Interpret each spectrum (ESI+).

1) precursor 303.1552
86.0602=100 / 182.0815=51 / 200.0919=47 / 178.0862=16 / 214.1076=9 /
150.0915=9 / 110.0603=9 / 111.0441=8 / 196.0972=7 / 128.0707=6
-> Likely formula C13H22N2O6 ([M+H]+, ion C13H23N2O6+). (p = 0.95). Observed at 143 s.
Fragment ions: 86.0602: C4H8NO+; 110.0603: C6H8NO+; 111.0441: C6H7O2+; 128.0707: C6H10NO2+; 150.0915: C9H12NO+; 178.0862: C10H12NO2+; 182.0815: C9H12NO3+; 196.0972: C10H14NO3+; 200.0919: C9H14NO4+; 214.1076: C10H16NO4+ (C3H7NO2 lost)
Chance of each structure for C13H22N2O6 [M+H]+: CC(NC(=O)CCCCC(=O)NCCCC(=O)O)C(=O)O (in silico): 16%; not listed: 84%

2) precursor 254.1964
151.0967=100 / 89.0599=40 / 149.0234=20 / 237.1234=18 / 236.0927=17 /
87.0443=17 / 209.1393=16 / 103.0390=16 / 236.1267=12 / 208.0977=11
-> Likely formula C11H24O5 ([M+NH4]+, ion C11H28NO5+). (p = 0.90). Observed at 173 s.
Fragment ions: 87.0443: C4H7O2+; 89.0599: C4H9O2+; 103.0390: C4H7O3+; 151.0967: C6H15O4+; 209.1393: C9H21O5+ (C2H7N lost)

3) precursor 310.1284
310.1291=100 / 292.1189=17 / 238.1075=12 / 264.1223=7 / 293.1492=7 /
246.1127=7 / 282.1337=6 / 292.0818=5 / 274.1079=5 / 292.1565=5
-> Ion formula C15H20NO6+; adduct and structure open. (p = 0.99). Observed at 182 s.
Fragment ions: 238.1075: C12H16NO4+ (C3H4O2 lost); 246.1127: C14H16NO3+ (CH2O2 + H2O lost); 264.1223: C14H18NO4+ (CH2O2 lost); 274.1079: C15H16NO4+ (2 H2O lost); 282.1337: C14H20NO5+ (CO lost); 292.1189: C15H18NO5+ (H2O lost); 310.1291: C15H20NO6+ (precursor)

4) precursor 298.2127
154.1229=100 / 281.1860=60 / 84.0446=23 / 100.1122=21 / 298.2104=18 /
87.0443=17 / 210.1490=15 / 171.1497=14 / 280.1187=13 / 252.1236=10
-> Likely formula C15H27N3O3 ([M+H]+, ion C15H28N3O3+). (p = 0.85). Observed at 229 s.
Fragment ions: 84.0446: C4H6NO+; 87.0443: C4H7O2+; 100.1122: C6H14N+; 154.1229: C9H16NO+; 171.1497: C9H19N2O+; 210.1490: C12H20NO2+ (C3H8N2O lost); 281.1860: C15H25N2O3+ (NH3 lost); 298.2104: C15H28N3O3+ (precursor)

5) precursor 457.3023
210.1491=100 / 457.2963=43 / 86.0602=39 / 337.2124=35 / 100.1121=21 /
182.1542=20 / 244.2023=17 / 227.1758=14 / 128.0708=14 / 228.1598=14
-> Likely formula C22H40N4O6 ([M+H]+, ion C22H41N4O6+). (p = 0.98). Observed at 236 s.
Fragment ions: 86.0602: C4H8NO+; 100.1121: C6H14N+; 128.0708: C6H10NO2+; 182.1542: C11H20NO+; 210.1491: C12H20NO2+; 227.1758: C12H23N2O2+; 228.1598: C12H22NO3+; 244.2023: C12H26N3O2+; 337.2124: C18H29N2O4+
Chance of each structure for C22H40N4O6 [M+H]+: NC(=O)CCCCC(=O)NCCCCCCNC(=O)CCCCC(=O)NCCCC(=O)O (in silico): 16%; not listed: 84%

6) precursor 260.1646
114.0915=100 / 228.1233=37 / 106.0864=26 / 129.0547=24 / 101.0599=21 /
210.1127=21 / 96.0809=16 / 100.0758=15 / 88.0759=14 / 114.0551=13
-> Ion formula C16H22NO2+; adduct and structure open. (p = 0.99). Observed at 260 s.
Fragment ions: 88.0759: C4H10NO+; 96.0809: C6H10N+; 100.0758: C5H10NO+; 101.0599: C5H9O2+; 106.0864: C4H12NO2+; 114.0551: C5H8NO2+; 114.0915: C6H12NO+

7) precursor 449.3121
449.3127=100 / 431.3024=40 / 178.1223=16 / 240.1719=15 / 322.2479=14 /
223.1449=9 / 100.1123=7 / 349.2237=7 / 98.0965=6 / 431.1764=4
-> Ion formula C24H41N4O4+; adduct and structure open. (p = 0.99). Observed at 279 s.
Fragment ions: 98.0965: C6H12N+; 100.1123: C6H14N+; 178.1223: C11H16NO+; 223.1449: C12H19N2O2+; 349.2237: C18H29N4O3+; 431.3024: C24H39N4O3+ (H2O lost); 449.3127: C24H41N4O4+ (precursor)

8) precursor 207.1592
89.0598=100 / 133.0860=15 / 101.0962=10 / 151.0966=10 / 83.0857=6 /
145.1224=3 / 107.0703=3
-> C10H22O4, seen as [M+H]+; assigned to Triethylene glycol monobutyl ether, CCCCOCCOCCOCCO. (p = 0.98). Observed at 324 s.
Fragment ions: 83.0857: C6H11+; 89.0598: C4H9O2+ from *CCOCCO; 101.0962: C6H13O+ from *CCOCCCC; 133.0860: C6H13O3+ from *CCOCCOCCO; 151.0966: C6H15O4+ from *OCCOCCOCCO
Chance of each structure for C10H22O4 [M+H]+: Triethylene glycol monobutyl ether, CCCCOCCOCCOCCO: 98%; not listed: 2%

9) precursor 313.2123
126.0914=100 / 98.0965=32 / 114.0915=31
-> Ion formula C16H29N2O4+; adduct and structure open. (p = 0.99). Observed at 356 s.
Fragment ions: 98.0965: C6H12N+; 114.0915: C6H12NO+; 126.0914: C7H12NO+

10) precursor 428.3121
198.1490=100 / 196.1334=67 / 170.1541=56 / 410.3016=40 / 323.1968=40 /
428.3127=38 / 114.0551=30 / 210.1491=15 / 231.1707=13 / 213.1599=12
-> Likely formula C22H41N3O5 ([M+H]+, ion C22H42N3O5+). (p = 0.99). Observed at 371 s.
Fragment ions: 114.0551: C5H8NO2+; 170.1541: C10H20NO+; 196.1334: C11H18NO2+; 198.1490: C11H20NO2+; 210.1491: C12H20NO2+; 213.1599: C11H21N2O2+; 231.1707: C11H23N2O3+; 410.3016: C22H40N3O4+ (H2O lost); 428.3127: C22H42N3O5+ (precursor)

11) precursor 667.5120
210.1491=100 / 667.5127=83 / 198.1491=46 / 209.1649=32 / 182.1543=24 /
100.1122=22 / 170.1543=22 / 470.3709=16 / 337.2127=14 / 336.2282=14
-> Likely formula C35H66N6O6 ([M+H]+, ion C35H67N6O6+). (p = 0.96). Observed at 379 s.
Fragment ions: 100.1122: C6H14N+; 170.1543: C10H20NO+; 182.1543: C11H20NO+; 198.1491: C11H20NO2+; 209.1649: C12H21N2O+; 210.1491: C12H20NO2+; 336.2282: C18H30N3O3+; 337.2127: C18H29N2O4+; 470.3709: C24H48N5O4+; 667.5127: C35H67N6O6+ (precursor)

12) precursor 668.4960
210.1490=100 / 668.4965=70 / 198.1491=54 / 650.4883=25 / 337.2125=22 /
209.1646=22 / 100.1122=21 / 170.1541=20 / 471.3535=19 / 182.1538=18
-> Likely formula C35H65N5O7 ([M+H]+, ion C35H66N5O7+). (p = 0.96). Observed at 405 s.
Fragment ions: 100.1122: C6H14N+; 170.1541: C10H20NO+; 182.1538: C11H20NO+; 198.1491: C11H20NO2+; 209.1646: C12H21N2O+; 210.1490: C12H20NO2+; 337.2125: C18H29N2O4+; 471.3535: C24H47N4O5+; 668.4965: C35H66N5O7+ (precursor)

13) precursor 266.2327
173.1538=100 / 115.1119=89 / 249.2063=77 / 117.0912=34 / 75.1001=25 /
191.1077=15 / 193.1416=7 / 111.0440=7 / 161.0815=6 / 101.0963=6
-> Likely formula C13H28O4 ([M+NH4]+, ion C13H32NO4+). (p = 0.98). Observed at 497 s.
Fragment ions: 101.0963: C6H13O+; 115.1119: C7H15O+; 117.0912: C6H13O2+; 173.1538: C10H21O2+ (C3H11NO2 lost); 249.2063: C13H29O4+ (NH3 lost)

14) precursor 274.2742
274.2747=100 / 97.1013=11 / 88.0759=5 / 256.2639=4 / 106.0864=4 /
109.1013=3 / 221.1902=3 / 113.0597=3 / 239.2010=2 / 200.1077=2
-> Ion formula C16H36NO2+; adduct and structure open. (p = 1.00). Observed at 522 s.
Fragment ions: 97.1013: C7H13+; 109.1013: C8H13+; 256.2639: C16H34NO+ (H2O lost); 274.2747: C16H36NO2+ (precursor)

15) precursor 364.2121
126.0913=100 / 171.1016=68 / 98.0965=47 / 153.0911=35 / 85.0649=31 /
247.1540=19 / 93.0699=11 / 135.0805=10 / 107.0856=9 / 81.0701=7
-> Ion formula C20H30NO5+; adduct and structure open. (p = 0.97). Observed at 580 s.
Fragment ions: 81.0701: C6H9+; 85.0649: C5H9O+; 93.0699: C7H9+; 107.0856: C8H11+; 135.0805: C9H11O+; 153.0911: C9H13O2+; 171.1016: C9H15O3+; 247.1540: C12H23O5+

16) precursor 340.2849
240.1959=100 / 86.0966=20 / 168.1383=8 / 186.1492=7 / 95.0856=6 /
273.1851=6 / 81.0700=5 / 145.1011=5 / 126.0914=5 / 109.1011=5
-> Ion formula C20H38NO3+; adduct and structure open. (p = 0.97). Observed at 625 s.
Fragment ions: 81.0700: C6H9+; 86.0966: C5H12N+; 95.0856: C7H11+; 109.1011: C8H13+; 126.0914: C7H12NO+; 145.1011: C11H13+; 168.1383: C10H18NO+; 186.1492: C10H20NO2+; 240.1959: C14H26NO2+

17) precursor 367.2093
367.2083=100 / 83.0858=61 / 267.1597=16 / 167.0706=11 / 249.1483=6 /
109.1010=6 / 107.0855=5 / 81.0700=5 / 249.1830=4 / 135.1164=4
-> Likely formula C18H32O6 ([M+Na]+, ion C18H32NaO6+). This ion alone may not settle the call. (p = 0.91). Observed at 630 s.
Fragment ions: 81.0700: C6H9+; 83.0858: C6H11+; 107.0855: C8H11+; 109.1010: C8H13+; 135.1164: C10H15+; 167.0706: C9H11O3+; 249.1483: C15H21O3+; 249.1830: C14H26NaO2+; 267.1597: C15H23O4+; 367.2083: C18H32NaO6+ (precursor)

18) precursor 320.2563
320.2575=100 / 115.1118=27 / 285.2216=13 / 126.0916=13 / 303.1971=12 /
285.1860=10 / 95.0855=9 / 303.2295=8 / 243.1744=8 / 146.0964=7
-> Ion formula C18H35NNaO2+; adduct and structure open. This ion alone may not settle the call. (p = 0.98). Observed at 634 s.
Fragment ions: 95.0855: C7H11+; 115.1118: C7H15O+; 126.0916: C7H12NO+; 303.2295: C18H32NaO2+ (NH3 lost); 320.2575: C18H35NNaO2+ (precursor)

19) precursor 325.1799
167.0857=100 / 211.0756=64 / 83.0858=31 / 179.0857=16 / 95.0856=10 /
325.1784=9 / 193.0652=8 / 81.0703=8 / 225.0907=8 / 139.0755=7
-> Ion formula C21H25O3+; adduct and structure open. (p = 0.94). Observed at 644 s.
Fragment ions: 81.0703: C6H9+; 83.0858: C6H11+; 95.0856: C7H11+; 139.0755: C8H11O2+; 167.0857: C13H11+; 179.0857: C14H11+; 193.0652: C14H9O+; 211.0756: C14H11O2+; 225.0907: C15H13O2+; 325.1784: C21H25O3+ (precursor)

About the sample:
Source given for the study: environmental samples
Acquired on: Q Exactive
Study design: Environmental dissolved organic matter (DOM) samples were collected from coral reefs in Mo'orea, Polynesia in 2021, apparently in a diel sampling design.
Run details: setting: coral reef; material: reef water dissolved organic matter
Data set: Moorea2021 Diel PearlJam Recharge
Tags: Coral reefs, DOM
